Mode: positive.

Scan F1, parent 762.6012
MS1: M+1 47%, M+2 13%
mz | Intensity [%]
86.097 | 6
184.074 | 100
[M+H]+ of PC 34:0, C42H84NO8P. RT = 11.4 min.
Peak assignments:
184.074 C5H15NO4P+
86.097 C5H12N+

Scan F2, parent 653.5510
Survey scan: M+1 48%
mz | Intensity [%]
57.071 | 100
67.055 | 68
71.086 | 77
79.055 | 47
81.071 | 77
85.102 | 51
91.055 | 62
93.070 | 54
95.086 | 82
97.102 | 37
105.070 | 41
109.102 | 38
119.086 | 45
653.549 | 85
Ion formula C43H73O4+; adduct and structure open. Class: Glycerolipids. RT = 11.2 min.
Peak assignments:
653.549 C43H73O4+ precursor
119.086 C9H11+
109.102 C8H13+
105.070 C8H9+
97.102 C7H13+
95.086 C7H11+
93.070 C7H9+
91.055 C7H7+
85.102 C6H13+
81.071 C6H9+
79.055 C6H7+
71.086 C5H11+
67.055 C5H7+
57.071 C4H9+

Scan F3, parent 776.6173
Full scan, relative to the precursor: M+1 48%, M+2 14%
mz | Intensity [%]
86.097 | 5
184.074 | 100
[M+H]+ of PC 35:0, C43H86NO8P. RT = 11.7 min.
Peak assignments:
184.074 C5H15NO4P+
86.097 C5H12N+

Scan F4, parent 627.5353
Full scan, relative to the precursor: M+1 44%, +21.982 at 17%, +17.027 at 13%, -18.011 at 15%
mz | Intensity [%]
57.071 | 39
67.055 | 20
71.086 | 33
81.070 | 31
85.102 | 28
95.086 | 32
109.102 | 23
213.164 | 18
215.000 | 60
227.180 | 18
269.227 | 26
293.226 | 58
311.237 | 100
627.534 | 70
Ion formula C41H71O4+; adduct and structure open. Class: Glycerolipids. RT = 11.6 min.
Peak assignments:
627.534 C41H71O4+ precursor
311.237 C22H31O+
269.227 C20H29+
227.180 C17H23+
213.164 C16H21+
109.102 C8H13+
95.086 C7H11+
85.102 C6H13+
81.070 C6H9+
71.086 C5H11+
67.055 C5H7+
57.071 C4H9+

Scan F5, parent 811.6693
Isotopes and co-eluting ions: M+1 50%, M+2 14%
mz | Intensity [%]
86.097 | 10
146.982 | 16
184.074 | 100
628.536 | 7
[M+H]+ of SM 42:3;O2, C47H91N2O6P. RT = 11.5 min.
Peak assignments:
184.074 C5H15NO4P+
86.097 C5H12N+

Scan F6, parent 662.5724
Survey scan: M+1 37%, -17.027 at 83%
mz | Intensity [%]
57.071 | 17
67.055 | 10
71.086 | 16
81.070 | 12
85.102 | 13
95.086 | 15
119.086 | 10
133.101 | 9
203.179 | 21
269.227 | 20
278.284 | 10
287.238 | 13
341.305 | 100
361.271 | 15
[M+NH4]+ of C41H72O5. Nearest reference: DG 18:0_20:4; the fit is partial. Double-bond positions are not determined. Class: diacylglycerol. RT = 11.9 min.
Peak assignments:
341.305 C21H41O3+
287.238 C20H31O+
269.227 C20H29+
203.179 C15H23+
133.101 C10H13+
119.086 C9H11+
95.086 C7H11+

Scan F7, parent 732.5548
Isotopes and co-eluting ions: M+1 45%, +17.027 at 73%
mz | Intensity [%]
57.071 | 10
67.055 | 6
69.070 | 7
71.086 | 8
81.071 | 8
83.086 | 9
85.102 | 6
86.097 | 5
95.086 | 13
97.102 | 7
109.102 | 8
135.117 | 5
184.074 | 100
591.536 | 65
Ion formula C40H79NO8P+; adduct and structure open. Class: Glycerophospholipids. RT = 11.2 min.
Peak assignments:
591.536 C38H71O4+ loss of C2H8NO4P
184.074 C5H15NO4P+
135.117 C10H15+
109.102 C8H13+
97.102 C7H13+
95.086 C7H11+
86.097 C5H12N+
85.102 C6H13+
83.086 C6H11+
81.071 C6H9+
71.086 C5H11+
69.070 C5H9+
67.055 C5H7+
57.071 C4H9+

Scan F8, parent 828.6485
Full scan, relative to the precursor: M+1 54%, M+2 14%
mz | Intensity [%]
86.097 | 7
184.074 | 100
Ion formula probably C47H91NO8P+. RT = 11.9 min.
Peak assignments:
184.074 C5H15NO4P+
86.097 C5H12N+

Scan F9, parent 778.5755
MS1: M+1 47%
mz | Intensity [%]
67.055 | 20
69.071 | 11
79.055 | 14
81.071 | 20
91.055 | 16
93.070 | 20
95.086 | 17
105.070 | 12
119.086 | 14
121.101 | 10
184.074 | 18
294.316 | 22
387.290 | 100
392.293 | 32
Ion formula C45H81NO7P+; adduct and structure open. Class: Glycerophospholipids. RT = 11.5 min.
Peak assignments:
392.293 C20H43NO4P+
387.290 C25H39O3+
294.316 C20H40N+
184.074 C5H15NO4P+
121.101 C9H13+
119.086 C9H11+
105.070 C8H9+
95.086 C7H11+
93.070 C7H9+
91.055 C7H7+
81.071 C6H9+
79.055 C6H7+
69.071 C5H9+
67.055 C5H7+

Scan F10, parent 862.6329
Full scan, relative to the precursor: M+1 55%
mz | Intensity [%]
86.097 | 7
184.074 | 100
[M+H]+ of PC 42:6, C50H88NO8P (rule-based lipid annotation). RT = 11.3 min.
Peak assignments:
184.074 C5H15NO4P+
86.097 C5H12N+

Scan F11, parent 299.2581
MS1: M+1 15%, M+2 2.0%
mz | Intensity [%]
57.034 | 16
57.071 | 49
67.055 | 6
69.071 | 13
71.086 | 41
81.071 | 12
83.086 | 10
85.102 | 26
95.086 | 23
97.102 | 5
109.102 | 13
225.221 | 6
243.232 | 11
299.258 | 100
Ion formula C18H35O3+; adduct and structure open. Class: Glycerolipids. RT = 11.6 min.
Peak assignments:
299.258 C18H35O3+ precursor
243.232 C15H31O2+ loss of C3H4O
109.102 C8H13+ loss of C10H22O3
97.102 C7H13+
95.086 C7H11+
85.102 C6H13+
83.086 C6H11+
81.071 C6H9+
71.086 C5H11+
69.071 C5H9+
67.055 C5H7+
57.071 C4H9+
57.034 C3H5O+

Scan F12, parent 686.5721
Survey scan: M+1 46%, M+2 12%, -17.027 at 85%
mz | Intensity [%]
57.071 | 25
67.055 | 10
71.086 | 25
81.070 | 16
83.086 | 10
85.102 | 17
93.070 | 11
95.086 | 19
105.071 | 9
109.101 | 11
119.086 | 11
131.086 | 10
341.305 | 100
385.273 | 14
Ion formula probably C43H76NO5+. RT = 11.6 min.
Peak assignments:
341.305 C21H41O3+
131.086 C10H11+
119.086 C9H11+
109.101 C8H13+
105.071 C8H9+
95.086 C7H11+
93.070 C7H9+
85.102 C6H13+
83.086 C6H11+
81.070 C6H9+
71.086 C5H11+
67.055 C5H7+
57.071 C4H9+

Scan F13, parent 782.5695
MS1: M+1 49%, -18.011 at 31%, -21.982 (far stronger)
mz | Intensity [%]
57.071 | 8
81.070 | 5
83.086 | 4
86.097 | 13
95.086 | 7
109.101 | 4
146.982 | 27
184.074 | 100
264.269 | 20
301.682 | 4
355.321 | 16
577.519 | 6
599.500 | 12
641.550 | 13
Ion formula C42H82NNaO8P+; adduct and structure open. Class: Glycerophospholipids. Another ion of the same compound would help confirm this. RT = 11.2 min.
Peak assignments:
641.550 C40H74NaO4+ loss of C2H8NO4P
577.519 C35H70NaO4+
355.321 C22H43O3+
264.269 C18H34N+
146.982 C2H5NaO4P+
109.101 C8H13+
95.086 C7H11+
86.097 C5H12N+
83.086 C6H11+
81.070 C6H9+
57.071 C4H9+

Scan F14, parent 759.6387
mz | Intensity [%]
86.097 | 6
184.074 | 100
Likely formula C43H87N2O6P ([M+H]+, ion C43H88N2O6P+). Class: Sphingolipids. RT = 11.4 min.
Peak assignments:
184.074 C5H15NO4P+
86.097 C5H12N+

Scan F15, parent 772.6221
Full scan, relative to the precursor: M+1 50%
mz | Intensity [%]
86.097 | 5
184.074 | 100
[M+H]+ of PC O-36:2, C44H86NO7P. RT = 11.3 min.
Peak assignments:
184.074 C5H15NO4P+
86.097 C5H12N+

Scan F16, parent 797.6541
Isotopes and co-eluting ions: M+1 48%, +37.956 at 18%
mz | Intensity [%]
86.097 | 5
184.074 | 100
Ion formula C46H90N2O6P+; adduct and structure open. Class: Sphingolipids. RT = 11.7 min.
Peak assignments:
184.074 C5H15NO4P+
86.097 C5H12N+

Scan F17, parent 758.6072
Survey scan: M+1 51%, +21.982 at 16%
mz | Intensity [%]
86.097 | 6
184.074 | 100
Ion formula C43H85NO7P+; adduct and structure open. Class: Glycerophospholipids. RT = 11.3 min.
Peak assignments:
184.074 C5H15NO4P+
86.097 C5H12N+

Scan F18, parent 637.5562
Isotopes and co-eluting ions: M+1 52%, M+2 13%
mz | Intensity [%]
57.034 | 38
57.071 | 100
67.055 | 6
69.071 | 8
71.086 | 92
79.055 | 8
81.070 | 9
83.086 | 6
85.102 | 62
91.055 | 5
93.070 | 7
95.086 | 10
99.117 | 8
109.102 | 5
Level 4: C43H73O3+. RT = 11.2 min.
Peak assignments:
109.102 C8H13+
99.117 C7H15+
95.086 C7H11+
93.070 C7H9+
91.055 C7H7+
85.102 C6H13+
83.086 C6H11+
81.070 C6H9+
79.055 C6H7+
71.086 C5H11+
69.071 C5H9+
67.055 C5H7+
57.071 C4H9+
57.034 C3H5O+

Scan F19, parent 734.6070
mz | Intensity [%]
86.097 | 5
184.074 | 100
Likely formula C41H84NO7P ([M+H]+, ion C41H85NO7P+). Class: Glycerophospholipids. RT = 11.6 min.
Peak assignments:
184.074 C5H15NO4P+
86.097 C5H12N+

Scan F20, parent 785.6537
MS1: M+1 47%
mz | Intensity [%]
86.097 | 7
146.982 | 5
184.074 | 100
[M+H]+ of SM 40:2;O2, C45H89N2O6P. RT = 11.4 min.
Peak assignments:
184.074 C5H15NO4P+
86.097 C5H12N+

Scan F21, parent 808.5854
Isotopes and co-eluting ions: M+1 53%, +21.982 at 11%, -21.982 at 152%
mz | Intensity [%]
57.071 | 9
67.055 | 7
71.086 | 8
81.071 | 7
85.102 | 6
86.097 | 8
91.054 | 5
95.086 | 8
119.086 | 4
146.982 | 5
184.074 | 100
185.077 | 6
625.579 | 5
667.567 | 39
Ion formula C46H83NO8P+; adduct and structure open. Class: Glycerophospholipids. RT = 11.5 min.
Peak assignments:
625.579 C39H77O5+ loss of C7H6NO3P
184.074 C5H15NO4P+
119.086 C9H11+
95.086 C7H11+
91.054 C7H7+
86.097 C5H12N+
85.102 C6H13+
81.071 C6H9+
71.086 C5H11+
67.055 C5H7+
57.071 C4H9+

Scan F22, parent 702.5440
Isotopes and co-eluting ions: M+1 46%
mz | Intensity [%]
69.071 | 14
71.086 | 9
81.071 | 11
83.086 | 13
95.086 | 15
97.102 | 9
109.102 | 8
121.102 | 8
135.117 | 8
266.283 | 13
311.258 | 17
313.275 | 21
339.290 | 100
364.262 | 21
Ion formula C39H77NO7P+; adduct and structure open. Class: Glycerophospholipids. RT = 11.3 min.
Peak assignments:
364.262 C18H39NO4P+
339.290 C21H39O3+
313.275 C19H37O3+
135.117 C10H15+
121.102 C9H13+
109.102 C8H13+
97.102 C7H13+
95.086 C7H11+
83.086 C6H11+
81.071 C6H9+
71.086 C5H11+
69.071 C5H9+

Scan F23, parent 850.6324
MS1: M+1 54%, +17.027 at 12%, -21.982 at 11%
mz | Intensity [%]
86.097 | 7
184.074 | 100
Likely formula C49H88NO8P ([M+H]+, ion C49H89NO8P+). Class: Glycerophospholipids. RT = 11.3 min.
Peak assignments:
184.074 C5H15NO4P+
86.097 C5H12N+

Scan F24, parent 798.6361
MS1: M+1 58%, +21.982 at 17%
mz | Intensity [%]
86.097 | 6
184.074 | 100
Lipid: PC O-38:3 (C46H88NO7P, [M+H]+). RT = 11.5 min.
Peak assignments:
184.074 C5H15NO4P+
86.097 C5H12N+

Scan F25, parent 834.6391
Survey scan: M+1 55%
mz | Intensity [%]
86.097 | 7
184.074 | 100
Ion formula C49H89NO7P+; adduct and structure open. RT = 11.3 min.
Peak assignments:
184.074 C5H15NO4P+
86.097 C5H12N+

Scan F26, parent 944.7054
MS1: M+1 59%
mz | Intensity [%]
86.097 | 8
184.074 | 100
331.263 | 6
Not annotated. RT = 11.8 min

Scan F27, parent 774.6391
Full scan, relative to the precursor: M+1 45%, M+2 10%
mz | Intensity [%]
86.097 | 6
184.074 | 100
ether phosphatidylcholine; PC O-36:1; C44H88NO7P; [M+H]+. RT = 11.8 min.
Peak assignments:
184.074 C5H15NO4P+
86.097 C5H12N+

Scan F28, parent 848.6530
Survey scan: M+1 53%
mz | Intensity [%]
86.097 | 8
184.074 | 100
Lipid: PC O-42:6 (C50H90NO7P, [M+H]+). RT = 11.6 min.
Peak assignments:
184.074 C5H15NO4P+
86.097 C5H12N+

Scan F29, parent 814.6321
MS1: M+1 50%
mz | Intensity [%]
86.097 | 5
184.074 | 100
Level 3: PC 38:2 | C46H88NO8P | [M+H]+. Sum composition; the individual chains are not resolved. RT = 11.4 min.
Peak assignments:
184.074 C5H15NO4P+
86.097 C5H12N+

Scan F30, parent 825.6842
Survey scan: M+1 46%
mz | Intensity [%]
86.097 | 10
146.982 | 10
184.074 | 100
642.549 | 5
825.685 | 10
[M+H]+ of SM 43:3;O2, C48H93N2O6P. RT = 11.7 min.
Peak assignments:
825.685 C48H94N2O6P+ precursor
184.074 C5H15NO4P+
86.097 C5H12N+

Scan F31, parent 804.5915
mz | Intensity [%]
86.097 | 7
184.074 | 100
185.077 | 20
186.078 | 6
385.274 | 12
Likely formula C47H82NO7P ([M+H]+, ion C47H83NO7P+). Class: Glycerophospholipids. RT = 11.7 min.
Peak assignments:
184.074 C5H15NO4P+
86.097 C5H12N+

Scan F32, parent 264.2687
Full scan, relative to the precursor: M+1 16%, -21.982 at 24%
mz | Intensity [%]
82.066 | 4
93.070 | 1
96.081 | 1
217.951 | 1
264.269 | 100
Ion formula C18H34N+; adduct and structure open. Possibly formed in the source. RT = 11.5 min.
Peak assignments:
264.269 C18H34N+ precursor
96.081 C6H10N+ loss of C12H24
93.070 C7H9+ loss of C11H25N
82.066 C5H8N+ loss of C13H26

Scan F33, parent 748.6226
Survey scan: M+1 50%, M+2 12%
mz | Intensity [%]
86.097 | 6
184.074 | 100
Level 3: PC O-34:0 | C42H86NO7P | [M+H]+. RT = 11.8 min.
Peak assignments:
184.074 C5H15NO4P+
86.097 C5H12N+

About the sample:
Source: Danio rerio
Instrument: Thermo Q Exactive HF-X Orbitrap
Study design: Lipidomics of skeletal muscle from zebrafish lacking Tango2, a gene mutated in human episodic rhabdomyolysis, compared with wild-type siblings. The study asks how Tango2 deficiency alters glycerolipid composition at the basal state.
Time: 4 weeks
Method: reversed phase C18, positive/negative switching, lipidomics
Material: muscle
Genotype: wild type
Sample: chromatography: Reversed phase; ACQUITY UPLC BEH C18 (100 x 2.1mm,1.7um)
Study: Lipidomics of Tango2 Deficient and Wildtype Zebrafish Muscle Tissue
